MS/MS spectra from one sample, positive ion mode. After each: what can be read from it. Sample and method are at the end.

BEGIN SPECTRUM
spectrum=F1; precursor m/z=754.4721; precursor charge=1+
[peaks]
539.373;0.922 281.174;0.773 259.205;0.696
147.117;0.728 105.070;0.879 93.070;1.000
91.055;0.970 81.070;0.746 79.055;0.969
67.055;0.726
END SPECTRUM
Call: C40H68NO12+ fits the precursor and fragments; [M+NH4]+ of C40H64O12. Structure not assigned. Energy setting: 27.5.
Assigned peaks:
  67.055 = C5H7+
  79.055 = C6H7+
  81.070 = C6H9+
  91.055 = C7H7+
  93.070 = C7H9+
  105.070 = C8H9+
  147.117 = C11H15+
  259.205 = C18H27O+
  281.174 = C16H25O4+

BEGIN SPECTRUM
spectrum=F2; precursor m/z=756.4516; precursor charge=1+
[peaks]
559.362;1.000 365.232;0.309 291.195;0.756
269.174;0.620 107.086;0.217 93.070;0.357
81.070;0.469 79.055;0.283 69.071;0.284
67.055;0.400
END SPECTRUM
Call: C39H66NO13+; most likely C39H62O13 as [M+NH4]+. No structure assigned. Estimated probability 0.94. Energy setting: 27.5.
Assigned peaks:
  67.055 = C5H7+
  69.071 = C5H9+
  79.055 = C6H7+
  81.070 = C6H9+
  93.070 = C7H9+
  107.086 = C8H11+
  269.174 = C15H25O4+
  291.195 = C18H27O3+
  365.232 = C21H33O5+
  559.362 = C33H51O7+

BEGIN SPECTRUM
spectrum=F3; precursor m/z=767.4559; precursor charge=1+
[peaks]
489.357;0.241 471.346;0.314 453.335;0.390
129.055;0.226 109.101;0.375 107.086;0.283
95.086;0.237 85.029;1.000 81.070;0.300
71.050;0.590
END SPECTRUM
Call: C41H67O13+; most likely C41H66O13 as [M+H]+. No structure assigned. Estimated probability 0.94. Energy setting: 27.5.
Assigned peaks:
  71.050 = C4H7O+
  81.070 = C6H9+
  85.029 = C4H5O2+
  95.086 = C7H11+
  107.086 = C8H11+
  109.101 = C8H13+
  129.055 = C6H9O3+
  453.335 = C30H45O3+
  471.346 = C30H47O4+
  489.357 = C30H49O5+

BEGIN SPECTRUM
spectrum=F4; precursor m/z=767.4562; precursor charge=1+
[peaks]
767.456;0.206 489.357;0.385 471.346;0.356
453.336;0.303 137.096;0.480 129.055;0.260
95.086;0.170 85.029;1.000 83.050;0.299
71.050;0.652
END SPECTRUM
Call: C41H67O13+; most likely C41H66O13 as [M+H]+. No structure assigned. Estimated probability 0.96. Energy setting: 27.5.
Assigned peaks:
  71.050 = C4H7O+
  83.050 = C5H7O+
  85.029 = C4H5O2+
  95.086 = C7H11+
  129.055 = C6H9O3+
  137.096 = C9H13O+
  453.336 = C30H45O3+
  471.346 = C30H47O4+
  489.357 = C30H49O5+
  767.456 = C41H67O13+ precursor

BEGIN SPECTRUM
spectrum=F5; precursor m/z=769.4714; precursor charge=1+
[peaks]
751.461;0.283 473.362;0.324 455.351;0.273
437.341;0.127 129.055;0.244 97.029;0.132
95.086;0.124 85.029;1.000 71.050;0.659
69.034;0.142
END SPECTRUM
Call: C41H69O13+; most likely C41H68O13 as [M+H]+. No structure assigned. Estimated probability 0.97. Energy setting: 27.5.
Assigned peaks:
  69.034 = C4H5O+
  71.050 = C4H7O+
  85.029 = C4H5O2+
  95.086 = C7H11+
  97.029 = C5H5O2+
  129.055 = C6H9O3+
  437.341 = C30H45O2+
  455.351 = C30H47O3+
  473.362 = C30H49O4+

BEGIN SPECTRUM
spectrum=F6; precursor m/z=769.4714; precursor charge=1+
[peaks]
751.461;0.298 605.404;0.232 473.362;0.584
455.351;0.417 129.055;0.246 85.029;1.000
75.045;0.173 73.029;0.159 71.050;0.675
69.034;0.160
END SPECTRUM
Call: C41H69O13+; most likely C41H68O13 as [M+H]+. No structure assigned. Estimated probability 0.97. Energy setting: 27.5.
Assigned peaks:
  69.034 = C4H5O+
  71.050 = C4H7O+
  73.029 = C3H5O2+
  75.045 = C3H7O2+
  85.029 = C4H5O2+
  129.055 = C6H9O3+
  455.351 = C30H47O3+
  473.362 = C30H49O4+
  605.404 = C35H57O8+

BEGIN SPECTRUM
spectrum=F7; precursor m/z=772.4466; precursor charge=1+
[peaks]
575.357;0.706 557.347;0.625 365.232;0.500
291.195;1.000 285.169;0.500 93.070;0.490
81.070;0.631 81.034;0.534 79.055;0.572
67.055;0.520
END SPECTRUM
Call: C39H66NO14+; most likely C39H62O14 as [M+NH4]+. No structure assigned. Estimated probability 0.94. Energy setting: 27.5.
Assigned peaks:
  67.055 = C5H7+
  79.055 = C6H7+
  81.034 = C5H5O+
  81.070 = C6H9+
  93.070 = C7H9+
  285.169 = C15H25O5+
  291.195 = C18H27O3+
  365.232 = C21H33O5+
  575.357 = C33H51O8+

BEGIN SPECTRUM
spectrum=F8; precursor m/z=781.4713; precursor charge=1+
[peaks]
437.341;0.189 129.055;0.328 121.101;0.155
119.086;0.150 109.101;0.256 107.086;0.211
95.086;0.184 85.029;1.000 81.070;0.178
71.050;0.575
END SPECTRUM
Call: C42H69O13+; most likely C42H68O13 as [M+H]+. No structure assigned. Estimated probability 0.99. Energy setting: 27.5.
Assigned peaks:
  71.050 = C4H7O+
  81.070 = C6H9+
  85.029 = C4H5O2+
  95.086 = C7H11+
  107.086 = C8H11+
  109.101 = C8H13+
  119.086 = C9H11+
  121.101 = C9H13+
  129.055 = C6H9O3+
  437.341 = C30H45O2+

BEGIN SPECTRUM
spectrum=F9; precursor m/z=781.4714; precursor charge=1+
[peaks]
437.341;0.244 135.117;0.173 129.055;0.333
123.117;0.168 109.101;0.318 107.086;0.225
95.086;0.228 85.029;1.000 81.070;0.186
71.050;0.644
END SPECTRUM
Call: C42H69O13+; most likely C42H68O13 as [M+H]+. No structure assigned. Estimated probability 0.98. Energy setting: 27.5.
Assigned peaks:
  71.050 = C4H7O+
  81.070 = C6H9+
  85.029 = C4H5O2+
  95.086 = C7H11+
  107.086 = C8H11+
  109.101 = C8H13+
  123.117 = C9H15+
  129.055 = C6H9O3+
  135.117 = C10H15+
  437.341 = C30H45O2+

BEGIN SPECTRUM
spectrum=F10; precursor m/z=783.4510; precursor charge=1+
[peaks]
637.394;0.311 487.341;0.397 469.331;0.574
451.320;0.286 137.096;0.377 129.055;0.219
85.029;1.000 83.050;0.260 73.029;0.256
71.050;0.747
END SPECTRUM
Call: C41H67O14+; most likely C41H66O14 as [M+H]+. No structure assigned. Estimated probability 0.95. Energy setting: 27.5.
Assigned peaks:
  71.050 = C4H7O+
  73.029 = C3H5O2+
  83.050 = C5H7O+
  85.029 = C4H5O2+
  129.055 = C6H9O3+
  137.096 = C9H13O+
  451.320 = C30H43O3+
  469.331 = C30H45O4+
  487.341 = C30H47O5+
  637.394 = C35H57O10+

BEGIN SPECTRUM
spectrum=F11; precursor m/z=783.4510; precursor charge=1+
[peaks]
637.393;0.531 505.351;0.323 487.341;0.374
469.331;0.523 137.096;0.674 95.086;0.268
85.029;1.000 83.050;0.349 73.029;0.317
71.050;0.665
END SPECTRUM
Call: C41H67O14+; most likely C41H66O14 as [M+H]+. No structure assigned. Estimated probability 0.95. Energy setting: 27.5.
Assigned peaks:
  71.050 = C4H7O+
  73.029 = C3H5O2+
  83.050 = C5H7O+
  85.029 = C4H5O2+
  95.086 = C7H11+
  137.096 = C9H13O+
  469.331 = C30H45O4+
  487.341 = C30H47O5+
  505.351 = C30H49O6+

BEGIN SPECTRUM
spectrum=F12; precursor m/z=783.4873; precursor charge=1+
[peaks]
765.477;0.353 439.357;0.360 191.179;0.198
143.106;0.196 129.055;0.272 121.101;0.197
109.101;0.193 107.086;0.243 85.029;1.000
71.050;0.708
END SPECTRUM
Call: C42H71O13+; most likely C42H70O13 as [M+H]+. No structure assigned. Estimated probability 0.99. Energy setting: 27.5.
Assigned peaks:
  71.050 = C4H7O+
  85.029 = C4H5O2+
  107.086 = C8H11+
  109.101 = C8H13+
  121.101 = C9H13+
  129.055 = C6H9O3+
  143.106 = C8H15O2+
  191.179 = C14H23+
  439.357 = C30H47O2+
  765.477 = C42H69O12+ (loss of H2O)

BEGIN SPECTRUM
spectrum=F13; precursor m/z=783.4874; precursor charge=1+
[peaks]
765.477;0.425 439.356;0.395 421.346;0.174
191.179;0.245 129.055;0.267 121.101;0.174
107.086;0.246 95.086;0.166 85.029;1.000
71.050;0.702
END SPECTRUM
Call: C42H71O13+; most likely C42H70O13 as [M+H]+. No structure assigned. Estimated probability 0.99. Energy setting: 27.5.
Assigned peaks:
  71.050 = C4H7O+
  85.029 = C4H5O2+
  95.086 = C7H11+
  107.086 = C8H11+
  121.101 = C9H13+
  129.055 = C6H9O3+
  191.179 = C14H23+
  421.346 = C30H45O+
  439.356 = C30H47O2+
  765.477 = C42H69O12+ (loss of H2O)

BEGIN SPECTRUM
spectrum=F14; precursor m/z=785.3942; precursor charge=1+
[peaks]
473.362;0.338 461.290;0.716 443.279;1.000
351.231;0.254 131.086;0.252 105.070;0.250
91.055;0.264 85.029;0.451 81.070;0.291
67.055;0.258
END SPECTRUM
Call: The ion is C39H61O16+. Estimated probability 0.99. Energy setting: 27.5.
Assigned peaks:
  67.055 = C5H7+
  81.070 = C6H9+
  85.029 = C4H5O2+
  91.055 = C7H7+
  105.070 = C8H9+
  131.086 = C10H11+
  351.231 = C24H31O2+
  443.279 = C27H39O5+
  461.290 = C27H41O6+
  473.362 = C30H49O4+

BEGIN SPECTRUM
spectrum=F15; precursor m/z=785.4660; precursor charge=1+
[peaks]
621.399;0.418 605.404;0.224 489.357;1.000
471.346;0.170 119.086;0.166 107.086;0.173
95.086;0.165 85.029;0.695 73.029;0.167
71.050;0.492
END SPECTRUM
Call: C41H69O14+; most likely C41H68O14 as [M+H]+. No structure assigned. Estimated probability 0.97. Energy setting: 27.5.
Assigned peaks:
  71.050 = C4H7O+
  73.029 = C3H5O2+
  85.029 = C4H5O2+
  95.086 = C7H11+
  107.086 = C8H11+
  119.086 = C9H11+
  471.346 = C30H47O4+
  489.357 = C30H49O5+
  605.404 = C35H57O8+
  621.399 = C35H57O9+

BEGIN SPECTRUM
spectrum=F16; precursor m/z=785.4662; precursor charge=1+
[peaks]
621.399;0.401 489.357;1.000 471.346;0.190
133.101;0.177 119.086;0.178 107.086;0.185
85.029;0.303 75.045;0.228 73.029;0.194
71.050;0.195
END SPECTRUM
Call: Level 3: related to the [M+H]+ ion of Pulchinenoside A, C=C(C)C1CCC2(C(=O)O)CCC3(C)C(CCC4C5(C)CCC(OC6OCC(O)C(O)C6OC6OC(C)C(O)C(O)C6O)C(C)(CO)C5CCC43C)C12, with +H2O2 (+34.0055 Da). Formula C41H68O14, [M+H]+. The formula is firmer than the structure. Energy setting: 27.5.
Assigned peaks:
  71.050 = C4H7O+
  73.029 = C3H5O2+
  85.029 = C4H5O2+
  107.086 = C8H11+
  119.086 = C9H11+
  133.101 = C10H13+
  471.346 = C30H47O4+
  489.357 = C30H49O5+

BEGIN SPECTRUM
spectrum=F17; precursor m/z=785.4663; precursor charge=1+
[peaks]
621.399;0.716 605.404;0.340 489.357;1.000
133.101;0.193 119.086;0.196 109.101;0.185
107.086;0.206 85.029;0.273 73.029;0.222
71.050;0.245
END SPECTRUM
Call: C41H69O14+; most likely C41H68O14 as [M+H]+. No structure assigned. Estimated probability 0.97. Energy setting: 27.5.
Assigned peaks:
  71.050 = C4H7O+
  73.029 = C3H5O2+
  85.029 = C4H5O2+
  107.086 = C8H11+
  109.101 = C8H13+
  119.086 = C9H11+
  133.101 = C10H13+
  489.357 = C30H49O5+
  605.404 = C35H57O8+
  621.399 = C35H57O9+

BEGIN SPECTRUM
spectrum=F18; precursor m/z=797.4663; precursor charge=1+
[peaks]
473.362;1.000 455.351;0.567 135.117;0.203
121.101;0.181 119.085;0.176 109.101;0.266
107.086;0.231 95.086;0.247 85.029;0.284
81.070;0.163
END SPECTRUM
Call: Level 3: related to the [M+H]+ ion of Mogroside IIe, CC(CCC(OC1OC(CO)C(O)C(O)C1O)C(C)(C)O)C1CCC2(C)C3CC=C4C(CCC(OC5OC(CO)C(O)C(O)C5O)C4(C)C)C3(C)C(O)CC12C, with -H4 (-4.0313 Da). That gives C42H68O14 ([M+H]+). Likely change: four fewer hydrogens (two more double bonds or rings). The link is tentative. Energy setting: 27.5.
Assigned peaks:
  81.070 = C6H9+
  85.029 = C4H5O2+
  95.086 = C7H11+
  107.086 = C8H11+
  109.101 = C8H13+
  119.085 = C9H11+
  121.101 = C9H13+
  135.117 = C10H15+
  455.351 = C30H47O3+

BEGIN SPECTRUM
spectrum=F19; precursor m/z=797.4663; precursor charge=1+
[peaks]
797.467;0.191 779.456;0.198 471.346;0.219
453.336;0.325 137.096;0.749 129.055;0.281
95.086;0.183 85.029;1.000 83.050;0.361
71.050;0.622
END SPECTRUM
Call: C42H69O14+; most likely C42H68O14 as [M+H]+. No structure assigned. Estimated probability 0.95. Energy setting: 27.5.
Assigned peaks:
  71.050 = C4H7O+
  83.050 = C5H7O+
  85.029 = C4H5O2+
  95.086 = C7H11+
  129.055 = C6H9O3+
  137.096 = C9H13O+
  453.336 = C30H45O3+
  471.346 = C30H47O4+
  779.456 = C42H67O13+ (loss of H2O)
  797.467 = C42H69O14+ precursor

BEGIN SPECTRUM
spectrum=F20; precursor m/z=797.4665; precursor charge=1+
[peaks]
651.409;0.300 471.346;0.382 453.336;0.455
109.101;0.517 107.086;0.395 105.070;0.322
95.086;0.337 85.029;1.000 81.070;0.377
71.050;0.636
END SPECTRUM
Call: C42H69O14+; most likely C42H68O14 as [M+H]+. No structure assigned. Estimated probability 0.92. Energy setting: 27.5.
Assigned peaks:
  71.050 = C4H7O+
  81.070 = C6H9+
  85.029 = C4H5O2+
  95.086 = C7H11+
  105.070 = C8H9+
  107.086 = C8H11+
  109.101 = C8H13+
  453.336 = C30H45O3+
  471.346 = C30H47O4+
  651.409 = C36H59O10+

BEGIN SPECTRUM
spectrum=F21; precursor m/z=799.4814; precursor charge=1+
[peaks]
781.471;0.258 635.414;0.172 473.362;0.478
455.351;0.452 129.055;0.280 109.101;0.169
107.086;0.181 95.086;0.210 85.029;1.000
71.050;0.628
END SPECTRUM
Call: C42H71O14+; most likely C42H70O14 as [M+H]+. No structure assigned. Estimated probability 0.94. Energy setting: 27.5.
Assigned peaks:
  71.050 = C4H7O+
  85.029 = C4H5O2+
  95.086 = C7H11+
  107.086 = C8H11+
  109.101 = C8H13+
  129.055 = C6H9O3+
  455.351 = C30H47O3+
  473.362 = C30H49O4+

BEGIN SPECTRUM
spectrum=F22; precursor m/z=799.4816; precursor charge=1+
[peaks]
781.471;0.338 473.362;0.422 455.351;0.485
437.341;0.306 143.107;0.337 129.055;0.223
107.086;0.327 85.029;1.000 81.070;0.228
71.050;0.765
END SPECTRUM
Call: C42H71O14+; most likely C42H70O14 as [M+H]+. No structure assigned. Estimated probability 0.94. Energy setting: 27.5.
Assigned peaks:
  71.050 = C4H7O+
  81.070 = C6H9+
  85.029 = C4H5O2+
  107.086 = C8H11+
  129.055 = C6H9O3+
  143.107 = C8H15O2+
  437.341 = C30H45O2+
  455.351 = C30H47O3+
  473.362 = C30H49O4+

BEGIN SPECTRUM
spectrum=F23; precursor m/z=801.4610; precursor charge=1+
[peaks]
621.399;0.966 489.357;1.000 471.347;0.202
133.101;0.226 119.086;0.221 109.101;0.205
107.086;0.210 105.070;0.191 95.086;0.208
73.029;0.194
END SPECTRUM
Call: C41H69O15+; most likely C41H68O15 as [M+H]+. No structure assigned. Estimated probability 0.92. Energy setting: 27.5.
Assigned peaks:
  73.029 = C3H5O2+
  95.086 = C7H11+
  105.070 = C8H9+
  107.086 = C8H11+
  109.101 = C8H13+
  119.086 = C9H11+
  133.101 = C10H13+
  471.347 = C30H47O4+
  489.357 = C30H49O5+
  621.399 = C35H57O9+

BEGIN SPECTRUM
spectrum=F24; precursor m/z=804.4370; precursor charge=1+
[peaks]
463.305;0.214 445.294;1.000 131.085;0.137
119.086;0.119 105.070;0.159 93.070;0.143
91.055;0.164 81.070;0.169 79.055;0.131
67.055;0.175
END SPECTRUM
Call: C39H66NO16+; most likely C39H62O16 as [M+NH4]+. No structure assigned. Estimated probability 0.96. Energy setting: 27.5.
Assigned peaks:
  67.055 = C5H7+
  79.055 = C6H7+
  81.070 = C6H9+
  91.055 = C7H7+
  93.070 = C7H9+
  105.070 = C8H9+
  119.086 = C9H11+
  131.085 = C10H11+
  445.294 = C27H41O5+
  463.305 = C27H43O6+

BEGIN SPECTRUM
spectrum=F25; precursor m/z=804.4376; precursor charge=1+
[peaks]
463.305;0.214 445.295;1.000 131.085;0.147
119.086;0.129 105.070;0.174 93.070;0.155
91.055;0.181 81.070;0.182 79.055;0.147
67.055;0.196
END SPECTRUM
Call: C39H66NO16+; most likely C39H62O16 as [M+NH4]+. No structure assigned. Estimated probability 0.96. Energy setting: 27.5.
Assigned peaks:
  67.055 = C5H7+
  79.055 = C6H7+
  81.070 = C6H9+
  91.055 = C7H7+
  93.070 = C7H9+
  105.070 = C8H9+
  119.086 = C9H11+
  131.085 = C10H11+
  445.295 = C27H41O5+
  463.305 = C27H43O6+

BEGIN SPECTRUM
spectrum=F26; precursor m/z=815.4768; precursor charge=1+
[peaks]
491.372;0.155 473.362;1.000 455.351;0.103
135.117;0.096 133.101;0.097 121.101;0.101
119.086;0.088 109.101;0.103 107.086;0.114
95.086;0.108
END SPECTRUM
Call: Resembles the [M+H-H2O]+ spectrum of Mogroside II-A2 (CC(CCC(O)C(C)(C)O)C1CCC2(C)C3CC=C4C(CCC(OC5OC(COC6OC(CO)C(O)C(O)C6O)C(O)C(O)C5O)C4(C)C)C3(C)C(O)CC12C, m/z 783.4889); the precursor differs by +O2. That gives C42H71O15+. Most simply two more oxygens, position undetermined. The scaffold is a hypothesis. Energy setting: 27.5.
Assigned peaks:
  95.086 = C7H11+
  107.086 = C8H11+
  109.101 = C8H13+
  119.086 = C9H11+
  121.101 = C9H13+
  133.101 = C10H13+
  135.117 = C10H15+
  455.351 = C30H47O3+
  473.362 = C30H49O4+
  491.372 = C30H51O5+

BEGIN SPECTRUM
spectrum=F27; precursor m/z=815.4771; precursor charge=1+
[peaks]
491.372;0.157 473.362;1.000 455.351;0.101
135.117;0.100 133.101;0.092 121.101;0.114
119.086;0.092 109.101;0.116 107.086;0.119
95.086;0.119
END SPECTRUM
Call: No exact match. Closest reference: Mogroside II-A2, CC(CCC(O)C(C)(C)O)C1CCC2(C)C3CC=C4C(CCC(OC5OC(COC6OC(CO)C(O)C(O)C6O)C(O)C(O)C5O)C4(C)C)C3(C)C(O)CC12C ([M+H-H2O]+ 783.4889), shifted by +31.9898 (+O2). That gives C42H71O15+. Most simply two more oxygens, position undetermined. Treat the relationship as a lead only. Energy setting: 27.5.
Assigned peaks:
  95.086 = C7H11+
  107.086 = C8H11+
  109.101 = C8H13+
  119.086 = C9H11+
  121.101 = C9H13+
  133.101 = C10H13+
  135.117 = C10H15+
  455.351 = C30H47O3+
  473.362 = C30H49O4+
  491.372 = C30H51O5+

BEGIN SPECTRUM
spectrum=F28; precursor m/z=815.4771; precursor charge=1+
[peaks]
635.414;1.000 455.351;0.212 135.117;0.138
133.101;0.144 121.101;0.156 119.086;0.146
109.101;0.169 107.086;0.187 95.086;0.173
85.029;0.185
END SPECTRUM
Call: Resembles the [M+H]+ spectrum of Mogroside IIe (CC(CCC(OC1OC(CO)C(O)C(O)C1O)C(C)(C)O)C1CCC2(C)C3CC=C4C(CCC(OC5OC(CO)C(O)C(O)C5O)C4(C)C)C3(C)C(O)CC12C, m/z 801.4995); the precursor differs by +O -H2. Formula C42H70O15, [M+H]+. Reads as CH2 oxidized to a carbonyl. The link is tentative. Energy setting: 27.5.
Assigned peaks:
  85.029 = C4H5O2+
  95.086 = C7H11+
  107.086 = C8H11+
  109.101 = C8H13+
  119.086 = C9H11+
  121.101 = C9H13+
  133.101 = C10H13+
  135.117 = C10H15+
  455.351 = C30H47O3+

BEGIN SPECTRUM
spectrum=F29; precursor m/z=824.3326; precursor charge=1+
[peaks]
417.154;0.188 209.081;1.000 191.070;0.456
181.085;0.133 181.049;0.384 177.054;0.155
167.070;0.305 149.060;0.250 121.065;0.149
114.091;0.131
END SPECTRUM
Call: C39H54NO18+; most likely C39H50O18 as [M+NH4]+. No structure assigned. Class: Lignan glycosides. Estimated probability 0.99. Energy setting: 27.5.
Assigned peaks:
  121.065 = C8H9O+
  149.060 = C9H9O2+
  167.070 = C9H11O3+
  177.054 = C10H9O3+
  181.049 = C9H9O4+
  181.085 = C10H13O3+
  191.070 = C11H11O3+
  209.081 = C11H13O4+
  417.154 = C22H25O8+

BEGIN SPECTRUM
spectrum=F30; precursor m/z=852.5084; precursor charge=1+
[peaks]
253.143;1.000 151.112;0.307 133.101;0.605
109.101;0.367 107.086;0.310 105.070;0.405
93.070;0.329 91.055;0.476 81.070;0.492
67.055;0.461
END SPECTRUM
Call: C45H74NO14+; most likely C45H70O14 as [M+NH4]+. No structure assigned. Estimated probability 0.93. Energy setting: 27.5.
Assigned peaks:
  67.055 = C5H7+
  81.070 = C6H9+
  91.055 = C7H7+
  93.070 = C7H9+
  105.070 = C8H9+
  107.086 = C8H11+
  109.101 = C8H13+
  133.101 = C10H13+
  151.112 = C10H15O+
  253.143 = C14H21O4+

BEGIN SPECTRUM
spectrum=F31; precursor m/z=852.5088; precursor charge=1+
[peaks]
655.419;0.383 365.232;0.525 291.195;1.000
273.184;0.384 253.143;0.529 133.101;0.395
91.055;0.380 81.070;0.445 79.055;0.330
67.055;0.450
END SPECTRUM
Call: C45H74NO14+; most likely C45H70O14 as [M+NH4]+. No structure assigned. Estimated probability 0.91. Energy setting: 27.5.
Assigned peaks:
  67.055 = C5H7+
  79.055 = C6H7+
  81.070 = C6H9+
  91.055 = C7H7+
  133.101 = C10H13+
  253.143 = C14H21O4+
  273.184 = C18H25O2+
  291.195 = C18H27O3+
  365.232 = C21H33O5+
  655.419 = C39H59O8+

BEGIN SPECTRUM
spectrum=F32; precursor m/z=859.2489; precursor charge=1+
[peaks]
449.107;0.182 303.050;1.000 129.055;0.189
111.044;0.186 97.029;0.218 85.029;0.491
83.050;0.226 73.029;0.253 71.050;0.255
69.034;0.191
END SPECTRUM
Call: C37H47O23+; most likely C37H46O23 as [M+H]+. No structure assigned. Class: Flavonoids. Estimated probability 1.00. Energy setting: 27.5.
Assigned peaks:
  69.034 = C4H5O+
  71.050 = C4H7O+
  73.029 = C3H5O2+
  83.050 = C5H7O+
  85.029 = C4H5O2+
  97.029 = C5H5O2+
  111.044 = C6H7O2+
  129.055 = C6H9O3+
  303.050 = C15H11O7+
  449.107 = C21H21O11+

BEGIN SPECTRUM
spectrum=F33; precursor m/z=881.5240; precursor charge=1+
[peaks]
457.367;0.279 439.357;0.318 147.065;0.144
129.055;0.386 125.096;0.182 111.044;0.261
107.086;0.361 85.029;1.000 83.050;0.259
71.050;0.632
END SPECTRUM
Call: C47H77O15+; most likely C47H76O15 as [M+H]+. No structure assigned. Class: Prenol lipids. Estimated probability 0.98. Energy setting: 27.5.
Assigned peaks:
  71.050 = C4H7O+
  83.050 = C5H7O+
  85.029 = C4H5O2+
  107.086 = C8H11+
  111.044 = C6H7O2+
  125.096 = C8H13O+
  129.055 = C6H9O3+
  147.065 = C6H11O4+
  439.357 = C30H47O2+
  457.367 = C30H49O3+
Possible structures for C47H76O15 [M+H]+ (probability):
  CC1OC(OC2C(O)C(C)OC(OC3C(OC4CCC5(C)C(CCC6(C)C5CC=C5C7CC(C)(C)CCC7(C(=O)O)CCC56C)C4(C)C)OCC(O)C3O)C2O)C(O)C(O)C1O (0.26)
  other (0.74)

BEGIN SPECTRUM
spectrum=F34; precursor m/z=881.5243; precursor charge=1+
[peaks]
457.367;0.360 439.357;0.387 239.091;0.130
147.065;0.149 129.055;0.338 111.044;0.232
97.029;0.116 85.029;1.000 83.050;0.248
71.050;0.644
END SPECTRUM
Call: C47H77O15+; most likely C47H76O15 as [M+H]+. No structure assigned. Class: Prenol lipids. Estimated probability 0.98. Energy setting: 27.5.
Assigned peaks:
  71.050 = C4H7O+
  83.050 = C5H7O+
  85.029 = C4H5O2+
  97.029 = C5H5O2+
  111.044 = C6H7O2+
  129.055 = C6H9O3+
  147.065 = C6H11O4+
  239.091 = C12H15O5+
  439.357 = C30H47O2+
  457.367 = C30H49O3+
Possible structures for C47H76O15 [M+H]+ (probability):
  CC1OC(OC2C(O)C(C)OC(OC3C(OC4CCC5(C)C(CCC6(C)C5CC=C5C7CC(C)(C)CCC7(C(=O)O)CCC56C)C4(C)C)OCC(O)C3O)C2O)C(O)C(O)C1O (0.26)
  other (0.74)

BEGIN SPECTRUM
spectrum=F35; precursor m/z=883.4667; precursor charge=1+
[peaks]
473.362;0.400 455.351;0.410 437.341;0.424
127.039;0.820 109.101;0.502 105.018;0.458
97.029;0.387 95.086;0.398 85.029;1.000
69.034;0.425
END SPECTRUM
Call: Ion formula probably C45H71O17+. Estimated probability 0.82. Energy setting: 27.5.
Assigned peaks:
  69.034 = C4H5O+
  85.029 = C4H5O2+
  95.086 = C7H11+
  97.029 = C5H5O2+
  105.018 = C3H5O4+
  109.101 = C8H13+
  127.039 = C6H7O3+
  437.341 = C30H45O2+
  455.351 = C30H47O3+
  473.362 = C30H49O4+

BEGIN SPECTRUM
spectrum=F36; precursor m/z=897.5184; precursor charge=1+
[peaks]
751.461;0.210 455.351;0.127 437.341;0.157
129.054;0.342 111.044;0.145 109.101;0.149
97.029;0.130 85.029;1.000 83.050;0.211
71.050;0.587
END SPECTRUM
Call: C47H77O16+; most likely C47H76O16 as [M+H]+. No structure assigned. Class: Prenol lipids. Estimated probability 0.99. Energy setting: 27.5.
Assigned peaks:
  71.050 = C4H7O+
  83.050 = C5H7O+
  85.029 = C4H5O2+
  97.029 = C5H5O2+
  109.101 = C8H13+
  111.044 = C6H7O2+
  129.054 = C6H9O3+
  437.341 = C30H45O2+
  455.351 = C30H47O3+

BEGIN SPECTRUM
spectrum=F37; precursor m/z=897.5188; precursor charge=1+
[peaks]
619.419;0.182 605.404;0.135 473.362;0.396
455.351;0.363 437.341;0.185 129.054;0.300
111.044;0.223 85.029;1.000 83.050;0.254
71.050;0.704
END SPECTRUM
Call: C47H77O16+; most likely C47H76O16 as [M+H]+. No structure assigned. Class: Prenol lipids. Estimated probability 0.96. Energy setting: 27.5.
Assigned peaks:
  71.050 = C4H7O+
  83.050 = C5H7O+
  85.029 = C4H5O2+
  111.044 = C6H7O2+
  129.054 = C6H9O3+
  437.341 = C30H45O2+
  455.351 = C30H47O3+
  473.362 = C30H49O4+

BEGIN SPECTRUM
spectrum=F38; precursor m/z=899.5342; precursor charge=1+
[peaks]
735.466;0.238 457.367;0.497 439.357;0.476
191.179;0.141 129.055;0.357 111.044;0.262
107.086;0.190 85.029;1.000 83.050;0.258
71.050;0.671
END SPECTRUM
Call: C47H79O16+; most likely C47H78O16 as [M+H]+. No structure assigned. Class: Prenol lipids. Estimated probability 0.96. Energy setting: 27.5.
Assigned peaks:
  71.050 = C4H7O+
  83.050 = C5H7O+
  85.029 = C4H5O2+
  107.086 = C8H11+
  111.044 = C6H7O2+
  129.055 = C6H9O3+
  191.179 = C14H23+
  439.357 = C30H47O2+
  457.367 = C30H49O3+

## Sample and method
Species named by the depositors: Ziziphus jujuba
Instrument: Q Exactive
Study: Reference metabolome of Ziziphus jujuba, several tissues, redundant spectra removed
